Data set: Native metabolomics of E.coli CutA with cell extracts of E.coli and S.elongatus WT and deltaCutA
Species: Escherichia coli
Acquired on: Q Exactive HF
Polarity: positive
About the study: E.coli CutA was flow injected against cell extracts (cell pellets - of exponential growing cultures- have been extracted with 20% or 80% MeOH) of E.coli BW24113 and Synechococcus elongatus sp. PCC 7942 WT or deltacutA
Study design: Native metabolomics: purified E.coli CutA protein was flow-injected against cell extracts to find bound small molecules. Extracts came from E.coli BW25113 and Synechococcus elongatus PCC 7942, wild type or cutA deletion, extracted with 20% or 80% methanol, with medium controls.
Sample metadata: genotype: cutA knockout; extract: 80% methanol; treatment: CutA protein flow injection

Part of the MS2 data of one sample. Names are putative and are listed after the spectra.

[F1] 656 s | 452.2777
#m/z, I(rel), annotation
55.0550, 6, C4H7+
57.0343, 5, C3H5O+
57.0707, 4, C4H9+
62.0608, 28, C2H8NO+
67.0550, 7, C5H7+
69.0706, 15, C5H9+
71.0862, 3, 
79.0550, 2, 
81.0705, 11, C6H9+
83.0862, 12, C6H11+
93.0705, 4, C7H9+
95.0861, 8, C7H11+
97.1017, 8, C7H13+
98.9848, 3, 
107.0859, 3, 
109.1017, 4, C8H13+
111.1170, 2, 
121.1015, 8, C9H13+
123.1172, 3, 
135.1171, 5, C10H15+
149.1331, 2, 
155.0106, 9, C3H8O5P+
218.0045, 2, 
237.2217, 5, C16H29O+
280.2639, 13, C18H34NO+
311.2583, 100, C19H35O3+
[F2] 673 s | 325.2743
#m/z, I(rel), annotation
55.0551, 45, C4H7+
57.0343, 24, C3H5O+
57.0708, 24, C4H9+
67.0550, 27, C5H7+
69.0706, 72, C5H9+
71.0498, 3, C4H7O+
71.0862, 12, C5H11+
79.0551, 12, C6H7+
81.0706, 39, C6H9+
83.0863, 53, C6H11+
85.0655, 3, C5H9O+
85.1015, 3, C6H13+
93.0706, 14, C7H9+
95.0862, 39, C7H11+
97.0653, 6, C6H9O+
97.1018, 28, C7H13+
107.0860, 12, C8H11+
109.1015, 17, C8H13+
111.0807, 4, C7H11O+
111.1169, 5, C8H15+
121.1017, 16, C9H13+
123.1167, 4, C9H15+
135.1171, 13, C10H15+
139.1124, 3, C9H15O+
149.1325, 10, C11H17+
151.1483, 4, C11H19+
281.1108, 2, 
325.2743, 100, C20H37O3+ precursor
[F3] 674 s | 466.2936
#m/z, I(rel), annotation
55.0550, 6, C4H7+
57.0343, 4, 
57.0707, 4, C4H9+
62.0608, 25, C2H8NO+
67.0550, 5, C5H7+
69.0706, 15, C5H9+
71.0863, 3, 
81.0706, 9, C6H9+
83.0862, 11, C6H11+
93.0704, 3, 
95.0861, 10, C7H11+
97.1018, 7, C7H13+
98.9847, 4, 
107.0861, 3, 
109.1017, 4, C8H13+
111.1172, 2, 
121.1016, 5, C9H13+
135.1173, 5, C10H15+
149.1324, 2, 
155.0107, 7, C3H8O5P+
251.2377, 3, 
294.2796, 12, C19H36NO+
325.2741, 100, C20H37O3+
[F4] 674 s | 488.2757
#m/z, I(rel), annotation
57.0707, 3, 
69.0706, 5, C5H9+
81.0705, 4, 
83.0862, 3, 
95.0861, 4, 
97.1017, 3, 
120.9667, 21, 
145.9982, 5, C2H6NNaO3P+
164.0086, 5, C2H8NNaO4P+
176.9928, 4, 
195.0031, 16, C3H9NaO6P+
325.2742, 33, C20H37O3+
365.2674, 5, C20H38NaO4+
427.2223, 20, C20H37NaO6P+
445.2335, 100, C20H39NaO7P+
488.2760, 4, C22H44NNaO7P+ precursor
[F5] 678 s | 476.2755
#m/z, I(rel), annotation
55.9794, 6, 
57.0705, 6, 
80.8802, 6, 
99.0734, 6, 
120.9664, 18, 
195.0035, 11, C3H9NaO6P+
278.0243, 6, 
313.2745, 34, C19H37O3+
353.2649, 8, 
415.2239, 18, C19H37NaO6P+
433.2322, 100, 
443.2650, 6, 
[F6] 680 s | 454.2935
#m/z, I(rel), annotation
57.0343, 3, 
57.0707, 22, C4H9+
62.0608, 25, C2H8NO+
67.0549, 3, 
69.0707, 3, 
71.0863, 14, C5H11+
81.0704, 6, C6H9+
83.0862, 5, C6H11+
85.1019, 8, C6H13+
95.0861, 8, C7H11+
97.1018, 3, 
98.9848, 3, 
109.1017, 5, C8H13+
155.0102, 9, C3H8O5P+
223.1213, 3, 
239.2377, 3, 
282.2795, 15, C18H36NO+
313.2741, 100, C19H37O3+
313.3164, 3, 
[F7] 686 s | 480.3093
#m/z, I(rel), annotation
55.0550, 11, C4H7+
57.0342, 5, C3H5O+
57.0707, 7, C4H9+
62.0608, 34, C2H8NO+
67.0550, 10, C5H7+
69.0706, 21, C5H9+
71.0862, 4, 
79.0549, 2, 
81.0705, 15, C6H9+
83.0861, 17, C6H11+
85.1017, 3, 
93.0703, 3, 
95.0861, 17, C7H11+
97.0652, 2, 
97.1017, 12, C7H13+
98.9848, 5, H4O4P+
107.0860, 3, 
109.1016, 9, C8H13+
111.1173, 4, 
121.1015, 6, C9H13+
123.1175, 3, 
124.0158, 2, 
135.1172, 5, C10H15+
142.0266, 2, 
149.1327, 2, 
155.0107, 9, C3H8O5P+
173.0216, 2, 
265.2521, 5, 
308.2952, 15, C20H38NO+
339.2898, 100, C21H39O3+
[F8] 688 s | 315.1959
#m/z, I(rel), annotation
131.0863, 3, C10H11+
145.0655, 4, C10H9O+
147.0807, 6, C10H11O+
157.0649, 2, 
171.0811, 4, C12H11O+
187.1121, 100, C13H15O+
187.1321, 3, 
199.1124, 12, C14H15O+
209.1325, 3, C16H17+
213.1276, 8, C15H17O+
227.1440, 6, C16H19O+
269.1895, 4, 
315.1965, 25, C20H27O3+ precursor
[F9] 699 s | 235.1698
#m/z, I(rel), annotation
50.9967, 2, 
57.0707, 44, C4H9+
101.9583, 3, 
179.1071, 34, C11H15O2+
235.1697, 100, C15H23O2+ precursor
[F10] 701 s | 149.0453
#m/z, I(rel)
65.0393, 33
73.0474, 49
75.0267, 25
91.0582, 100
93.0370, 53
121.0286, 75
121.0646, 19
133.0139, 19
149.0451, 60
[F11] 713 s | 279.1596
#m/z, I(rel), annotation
57.0707, 25, C4H9+
67.0551, 6, C5H7+
81.0705, 7, C6H9+
95.0861, 8, C7H11+
109.1014, 5, C8H13+
149.0236, 100, C8H5O3+
219.2357, 10, 
[F12] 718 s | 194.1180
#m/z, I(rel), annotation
58.0658, 27, C3H8N+
135.0445, 87, C8H7O2+
149.0599, 13, C9H9O2+
194.1180, 100, C11H16NO2+ precursor
[F13] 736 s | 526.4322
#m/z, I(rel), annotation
85.1013, 3, 
89.0603, 100, 
107.0708, 5, C4H11O3+
133.0862, 50, 
160.9482, 5, 
177.1118, 9, 
303.3385, 6, 
327.1996, 5, 
401.1423, 4, 
[F14] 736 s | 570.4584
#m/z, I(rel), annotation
89.0603, 100, C4H9O2+
133.0863, 59, C6H13O3+
177.1118, 14, C8H17O4+
227.9940, 6, 
229.7579, 5, 
[F15] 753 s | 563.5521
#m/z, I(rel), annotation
55.0550, 20, C4H7+
57.0707, 38, C4H9+
67.0550, 18, C5H7+
69.0706, 71, C5H9+
71.0862, 24, C5H11+
81.0704, 29, C6H9+
83.0862, 85, C6H11+
85.1018, 14, C6H13+
86.0606, 10, C4H8NO+
93.0704, 16, C7H9+
95.0861, 33, C7H11+
97.0652, 14, C6H9O+
97.1018, 64, C7H13+
100.0761, 21, C5H10NO+
107.0860, 16, C8H11+
109.1015, 16, C8H13+
111.0810, 16, C7H11O+
111.1173, 27, C8H15+
114.0919, 25, C6H12NO+
121.1013, 22, C9H13+
123.1171, 11, C9H15+
125.0965, 13, C8H13O+
125.1326, 9, C9H17+
128.1069, 10, C7H14NO+
135.1170, 33, C10H15+
139.1120, 7, C9H15O+
142.1232, 10, C8H16NO+
146.8973, 6, 
149.1333, 25, C11H17+
151.1486, 8, C11H19+
163.1485, 16, C12H19+
177.1638, 9, C13H21+
219.9558, 25, 
247.2425, 37, C18H31+
265.2536, 30, C18H33O+
282.2796, 100, C18H36NO+
[F16] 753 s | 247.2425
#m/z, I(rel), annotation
55.0550, 12, C4H7+
57.0707, 12, C4H9+
67.0550, 33, C5H7+
69.0707, 29, C5H9+
71.0863, 6, C5H11+
79.0550, 23, C6H7+
81.0706, 59, C6H9+
83.0863, 22, C6H11+
93.0706, 60, C7H9+
95.0862, 62, C7H11+
97.1016, 10, C7H13+
107.0861, 61, C8H11+
109.1017, 35, C8H13+
121.1017, 80, C9H13+
123.1171, 11, C9H15+
124.0872, 29, 
135.1172, 100, C10H15+
137.1331, 6, C10H17+
149.1330, 54, C11H17+
151.1486, 4, 
163.1484, 26, C12H19+
165.1643, 5, C12H21+
177.1643, 15, C13H21+
191.1794, 12, C14H23+
228.0014, 4, 
232.0809, 3, 
247.2425, 87, C18H31+ precursor
[F17] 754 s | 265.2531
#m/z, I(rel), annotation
55.0550, 42, C4H7+
57.0342, 7, C3H5O+
57.0707, 31, C4H9+
67.0550, 34, C5H7+
69.0707, 100, C5H9+
71.0498, 5, C4H7O+
71.0862, 22, C5H11+
79.0550, 11, C6H7+
81.0706, 59, C6H9+
83.0862, 90, C6H11+
85.0653, 6, C5H9O+
85.1018, 10, C6H13+
93.0704, 21, C7H9+
95.0862, 65, C7H11+
97.0655, 14, C6H9O+
97.1018, 75, C7H13+
99.0809, 6, C6H11O+
107.0860, 20, C8H11+
109.1017, 36, C8H13+
111.0810, 13, C7H11O+
111.1173, 26, C8H15+
121.1016, 31, C9H13+
123.1174, 11, C9H15+
125.0966, 8, C8H13O+
125.1329, 4, 
135.1171, 33, C10H15+
137.1327, 7, C10H17+
149.1326, 21, C11H17+
151.1483, 6, C11H19+
163.1481, 10, C12H19+
165.1640, 4, C12H21+
177.1642, 5, C13H21+
191.1800, 5, C14H23+
219.7685, 9, 
247.2427, 28, C18H31+
265.2530, 54, C18H33O+ precursor
[F18] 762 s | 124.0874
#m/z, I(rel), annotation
83.0610, 7, C4H7N2+
107.0613, 6, C6H7N2+
121.0410, 6, 
124.0873, 100, C6H10N3+ precursor

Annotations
F1 (452.2777): Lipid: LPE 16:1 (C21H42NO7P, [M+H]+).
F2 (325.2743): The ion is C20H37O3+. Class: Glycerolipids. May be an in-source fragment.
F3 (466.2936): lysophosphatidylethanolamine; LPE 17:1; C22H44NO7P; [M+H]+.
F4 (488.2757): C22H44NNaO7P+; most likely C22H44NO7P as [M+Na]+. No structure assigned.
F5 (476.2755): Lipid LPE 16:0 (C21H44NO7P, [M+Na]+), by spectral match.
F6 (454.2935): lysophosphatidylethanolamine; LPE 16:0; C21H44NO7P; [M+H]+. The spectrum gives chain length, not branching or attachment site.
F7 (480.3093): Lipid: LPE 18:1 (C23H46NO7P, [M+H]+). Double-bond position and branching are not determined.
F8 (315.1959): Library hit: 1,4a-dimethyl-9-oxo-7-propan-2-yl-3,4,10,10a-tetrahydro-2H-phenanthrene-1-carboxylic acid; C20H26O3; [M+H]+; CC(C)c1ccc2c(c1)C(=O)CC1C(C)(C(=O)O)CCCC21C.
F9 (235.1698): C15H23O2+; most likely C15H22O2 as [M+H]+. No structure assigned.
Ranked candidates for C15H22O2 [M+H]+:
  3,5-Ditert-butyl-4-hydroxybenzaldehyde, CC(C)(C)c1cc(C=O)cc(C(C)(C)C)c1O 0.44
  3,5-Di-tert-butylsalicylaldehyde, CC(C)(C)c1cc(C=O)c(O)c(C(C)(C)C)c1 0.08
  2-methylpropyl 4-tert-butylbenzoate, CC(C)COC(=O)c1ccc(C(C)(C)C)cc1 0.04
  something else 0.44
F10 (149.0453): Not annotated.
F11 (279.1596): Tentative: Dibutyl phthalate (C16H22O4, [M+H]+), CCCCOC(=O)c1ccccc1C(=O)OCCCC, or a close isomer.
F12 (194.1180): C11H16NO2+; most likely C11H15NO2 as [M+H]+. No structure assigned.
Ranked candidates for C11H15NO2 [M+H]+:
  1,3-Benzodioxolylbutanamine, CCC(N)Cc1ccc2c(c1)OCO2 0.06
  3-[[ethyl(methyl)amino]methyl]benzoic acid, CCN(C)Cc1cccc(C(=O)O)c1 0.03
  CNC(C)Cc1cccc(C(=O)O)c1 (in silico) 0.03
  something else 0.88
F13 (526.4322): C27H60NO8+; most likely C27H56O8 as [M+NH4]+. No structure assigned.
Ranked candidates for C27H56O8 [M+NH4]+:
  CCCCCCCCCCCCCOCCOCCOCCOCCOCCOCCOCCO 0.19
  CCCCCCCCCCCC(C)OCCOCCOCCOCCOCCOCCOCCO (in silico) 0.10
  something else 0.71
F14 (570.4584): C29H64NO9+; most likely C29H60O9 as [M+NH4]+. No structure assigned. Class: Organooxygen compounds.
Ranked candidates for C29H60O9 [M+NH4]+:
  CCCCCCCCCCCC(C)OCCOCCOCCOCCOCCOCCOCCOCCO 0.26
  CCCCCCCCCCCCCOCCOCCOCCOCCOCCOCCOCCOCCO 0.14
  CCCCCCCCCCC(CC)OCCOCCOCCOCCOCCOCCOCCOCCO (in silico) 0.04
  CCCCCCC(CCCCCC)OCCOCCOCCOCCOCCOCCOCCOCCO (in silico) 0.03
  something else 0.53
F15 (563.5521): The ion is C36H71N2O2+.
F16 (247.2425): The ion is C18H31+.
F17 (265.2531): C18H33O+; most likely C18H34O2 as [M+H-H2O]+. No structure assigned. Class: Fatty Acyls.
F18 (124.0874): The ion is C6H10N3+.
